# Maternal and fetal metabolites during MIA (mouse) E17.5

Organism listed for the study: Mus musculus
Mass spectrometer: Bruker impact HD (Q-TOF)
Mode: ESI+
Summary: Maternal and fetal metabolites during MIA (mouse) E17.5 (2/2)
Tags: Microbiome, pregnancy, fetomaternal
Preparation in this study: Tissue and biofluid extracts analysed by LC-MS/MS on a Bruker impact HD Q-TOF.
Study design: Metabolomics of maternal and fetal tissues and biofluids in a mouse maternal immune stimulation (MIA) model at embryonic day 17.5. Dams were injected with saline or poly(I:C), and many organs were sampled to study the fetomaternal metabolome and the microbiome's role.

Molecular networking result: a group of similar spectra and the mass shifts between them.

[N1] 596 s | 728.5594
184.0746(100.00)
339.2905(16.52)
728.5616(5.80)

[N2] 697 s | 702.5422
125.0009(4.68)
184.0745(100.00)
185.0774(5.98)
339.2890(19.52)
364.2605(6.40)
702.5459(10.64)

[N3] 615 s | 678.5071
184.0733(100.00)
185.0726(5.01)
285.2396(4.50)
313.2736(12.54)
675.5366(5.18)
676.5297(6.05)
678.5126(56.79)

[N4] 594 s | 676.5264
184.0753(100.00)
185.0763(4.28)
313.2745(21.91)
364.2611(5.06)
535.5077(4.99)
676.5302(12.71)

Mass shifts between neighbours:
N2 = N4 +C2H2 (26.0158)
N3 = N4 +O -CH2 (1.9807)
N1 = N2 +C2H2 (26.0172)

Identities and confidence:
N4: Level 3: PC O-29:1 | C37H74NO7P | [M+H]+. Sum composition; the individual chains are not resolved.
N2: Composition C39H77NO7P+; not identified further. Class: Glycerophospholipids.
N3: Main product ions: 313.2736 C19H37O3+, 285.2396 C17H33O3+, 184.0733 C5H15NO4P+. Lipid: PC 28:0 (C36H72NO8P, [M+H]+).
N1: Composition C41H79NO7P+; not identified further. Class: Glycerophospholipids.
